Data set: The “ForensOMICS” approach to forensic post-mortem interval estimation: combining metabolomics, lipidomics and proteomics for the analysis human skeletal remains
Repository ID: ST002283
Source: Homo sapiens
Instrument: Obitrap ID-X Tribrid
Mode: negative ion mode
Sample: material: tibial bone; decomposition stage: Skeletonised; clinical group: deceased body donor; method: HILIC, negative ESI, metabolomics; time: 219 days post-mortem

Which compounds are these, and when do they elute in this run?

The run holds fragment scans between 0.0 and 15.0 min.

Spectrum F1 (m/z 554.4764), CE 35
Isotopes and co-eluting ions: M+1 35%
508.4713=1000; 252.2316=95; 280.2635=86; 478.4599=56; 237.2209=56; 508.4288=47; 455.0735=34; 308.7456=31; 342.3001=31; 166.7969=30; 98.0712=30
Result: The ion is C33H64NO5-. Class: Sphingolipids. Observed at 6.77 min.
Peak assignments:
508.4713 C32H62NO3- (CH2O2 lost)
478.4599 C31H60NO2- (C2H4O3 lost)
280.2635 C18H34NO-
252.2316 C16H30NO-
237.2209 C16H29O-

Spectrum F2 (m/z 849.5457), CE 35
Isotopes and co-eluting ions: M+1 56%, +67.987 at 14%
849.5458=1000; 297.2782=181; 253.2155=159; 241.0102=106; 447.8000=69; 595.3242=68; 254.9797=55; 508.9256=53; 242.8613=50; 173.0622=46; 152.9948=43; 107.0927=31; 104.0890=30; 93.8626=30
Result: phosphatidylinositol; PI 16:1_19:0; C44H83O13P; [M-H]-. Observed at 6.11 min.
Peak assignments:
849.5458 precursor
595.3242 C28H52O11P-
297.2782 C19H37O2-
253.2155 C16H29O2-
241.0102 C6H10O8P-
152.9948 C3H6O5P-

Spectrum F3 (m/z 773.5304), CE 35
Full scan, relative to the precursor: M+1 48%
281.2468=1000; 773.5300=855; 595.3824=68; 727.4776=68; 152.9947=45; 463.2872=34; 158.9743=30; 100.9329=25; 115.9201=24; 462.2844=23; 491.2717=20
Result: [M-H]- of PG 18:1_18:1, C42H79O10P (rule-based lipid annotation). Observed at 6.09 min.
Peak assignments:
773.5300 precursor
281.2468 C18H33O2-
152.9947 C3H6O5P-

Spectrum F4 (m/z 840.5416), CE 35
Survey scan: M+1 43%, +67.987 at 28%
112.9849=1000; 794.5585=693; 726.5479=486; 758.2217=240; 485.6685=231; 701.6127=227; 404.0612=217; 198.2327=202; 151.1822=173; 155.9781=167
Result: The ion is C43H79NNaO13-. Another ion of the same compound would help confirm this. Observed at 6.35 min.
Peak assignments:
155.9781 CH2NO8-
112.9849 C2H2NaO4-

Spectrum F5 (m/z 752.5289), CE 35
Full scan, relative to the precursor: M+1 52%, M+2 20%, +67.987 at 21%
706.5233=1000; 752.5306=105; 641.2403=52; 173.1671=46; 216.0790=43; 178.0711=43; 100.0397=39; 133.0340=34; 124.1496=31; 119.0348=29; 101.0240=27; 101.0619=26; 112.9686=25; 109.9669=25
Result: The ion is C42H74NO10-. Observed at 6.33 min.
Peak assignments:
752.5306 precursor
706.5233 C41H72NO8- (CH2O2 lost)
178.0711 C6H12NO5-

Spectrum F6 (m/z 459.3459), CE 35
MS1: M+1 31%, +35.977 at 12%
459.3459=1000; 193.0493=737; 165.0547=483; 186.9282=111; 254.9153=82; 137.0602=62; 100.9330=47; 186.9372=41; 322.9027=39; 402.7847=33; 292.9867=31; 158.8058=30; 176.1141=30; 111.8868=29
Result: Ion C29H47O4-, likely [M-H]- of C29H48O4; structure open. Class: Prenol lipids. Observed at 6.37 min.
Peak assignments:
459.3459 precursor
193.0493 C10H9O4-
165.0547 C9H9O3-
137.0602 C8H9O2-

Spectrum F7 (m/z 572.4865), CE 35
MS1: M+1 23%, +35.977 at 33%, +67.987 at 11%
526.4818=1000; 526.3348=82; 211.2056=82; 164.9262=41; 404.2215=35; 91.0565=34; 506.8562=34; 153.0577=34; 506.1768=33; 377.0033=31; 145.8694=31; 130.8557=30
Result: The ion is C33H66NO6-. Class: Sphingolipids. Observed at 6.41 min.
Peak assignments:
526.4818 C32H64NO4- (CH2O2 lost)
211.2056 C14H27O-

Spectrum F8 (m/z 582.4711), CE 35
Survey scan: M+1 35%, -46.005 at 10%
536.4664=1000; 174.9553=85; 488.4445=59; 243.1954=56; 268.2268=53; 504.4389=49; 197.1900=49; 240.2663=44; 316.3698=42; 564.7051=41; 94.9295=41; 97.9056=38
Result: The ion is C34H64NO6-. Observed at 6.01 min.
Peak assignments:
536.4664 C33H62NO4- (CH2O2 lost)
504.4389 C32H58NO3- (C2H6O3 lost)
488.4445 C32H58NO2- (C2H6O4 lost)
268.2268 C16H30NO2-
243.1954 C14H27O3-
197.1900 C13H25O-

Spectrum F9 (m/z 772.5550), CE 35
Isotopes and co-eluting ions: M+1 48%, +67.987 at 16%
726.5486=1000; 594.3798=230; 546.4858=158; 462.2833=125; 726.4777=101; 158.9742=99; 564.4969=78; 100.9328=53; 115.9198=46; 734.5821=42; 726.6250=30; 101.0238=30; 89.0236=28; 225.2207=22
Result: The ion is C42H78NO11-. Class: Sphingolipids. Observed at 6.37 min.
Peak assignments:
726.5486 C41H76NO9- (CH2O2 lost)
594.3798 C29H56NO11- (C13H22 lost)
564.4969 C35H66NO4-
546.4858 C35H64NO3-

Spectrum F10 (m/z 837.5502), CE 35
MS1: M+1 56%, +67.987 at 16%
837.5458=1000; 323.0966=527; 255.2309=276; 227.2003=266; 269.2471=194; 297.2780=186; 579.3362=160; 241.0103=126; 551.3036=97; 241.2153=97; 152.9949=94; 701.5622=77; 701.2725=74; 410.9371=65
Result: Fragments are those of a phosphatidylinositol. Mass fits PI 34:0, C43H83O13P, as [M-H]-. Observed at 6.40 min.
Peak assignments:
837.5458 precursor
297.2780 C19H37O2-
269.2471 C17H33O2-
255.2309 C16H31O2-
241.2153 C15H29O2-
241.0103 C6H10O8P-
227.2003 C14H27O2-
152.9949 C3H6O5P-

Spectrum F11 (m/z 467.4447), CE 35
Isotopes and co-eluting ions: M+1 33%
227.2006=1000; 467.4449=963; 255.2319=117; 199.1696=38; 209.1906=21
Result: The ion is C30H59O3-. Class: Fatty Acyls. Observed at 6.10 min.
Peak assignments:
467.4449 precursor
255.2319 C16H31O2-
227.2006 C14H27O2-

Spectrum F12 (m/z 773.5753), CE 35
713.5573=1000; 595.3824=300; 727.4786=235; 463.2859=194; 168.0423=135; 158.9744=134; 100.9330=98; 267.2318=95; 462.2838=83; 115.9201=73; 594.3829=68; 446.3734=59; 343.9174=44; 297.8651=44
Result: [M+HCOO]- of SM 36:2;O2, C41H81N2O6P. Observed at 6.58 min.
Peak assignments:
713.5573 C40H78N2O6P- (C2H4O2 lost)
446.3734 C25H53NO3P-
267.2318 C17H31O2-
168.0423 C4H11NO4P-

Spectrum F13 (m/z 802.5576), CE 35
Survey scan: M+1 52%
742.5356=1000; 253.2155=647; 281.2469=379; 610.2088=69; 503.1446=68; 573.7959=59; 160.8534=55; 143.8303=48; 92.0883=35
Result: [M+HCOO]- of PC 16:1_18:1, C42H80NO8P (rule-based lipid annotation). Observed at 6.56 min.
Peak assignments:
742.5356 C41H77NO8P- (C2H4O2 lost)
281.2469 C18H33O2-
253.2155 C16H29O2-

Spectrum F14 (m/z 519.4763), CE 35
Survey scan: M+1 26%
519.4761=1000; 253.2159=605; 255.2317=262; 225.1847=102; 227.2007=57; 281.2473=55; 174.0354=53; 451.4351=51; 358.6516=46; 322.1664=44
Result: Ion C34H63O3-, likely [M-H]- of C34H64O3; structure open. Observed at 6.54 min.
Chance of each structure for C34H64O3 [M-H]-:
[(Z,12R)-12-hydroxyoctadec-9-enyl] (Z)-hexadec-9-enoate, CCCCCCC=CCCCCCCCC(=O)OCCCCCCCCC=CCC(O)CCCCCC 0.20
[(Z)-hexadec-9-enoyl] octadecanoate, CCCCCCC=CCCCCCCCC(=O)OC(=O)CCCCCCCCCCCCCCCCC 0.12
16-hydroxyhexadecyl (9Z,12Z)-octadeca-9,12-dienoate, CCCCCC=CCC=CCCCCCCCC(=O)OCCCCCCCCCCCCCCCCO 0.06
something else 0.62
Peak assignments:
519.4761 precursor
281.2473 C18H33O2-
255.2317 C16H31O2-
253.2159 C16H29O2-
227.2007 C14H27O2-
225.1847 C14H25O2-

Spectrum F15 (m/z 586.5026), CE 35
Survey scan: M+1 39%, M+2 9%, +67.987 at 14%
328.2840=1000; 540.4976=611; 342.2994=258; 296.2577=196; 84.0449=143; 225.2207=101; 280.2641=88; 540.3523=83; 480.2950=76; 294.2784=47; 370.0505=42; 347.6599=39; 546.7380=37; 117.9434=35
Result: The ion is C34H68NO6-. Class: Sphingolipids. Observed at 6.42 min.
Peak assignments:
540.4976 C33H66NO4- (CH2O2 lost)
342.2994 C20H40NO3-
328.2840 C19H38NO3-
296.2577 C18H34NO2-
294.2784 C19H36NO-
280.2641 C18H34NO-
225.2207 C15H29O-
84.0449 C4H6NO-
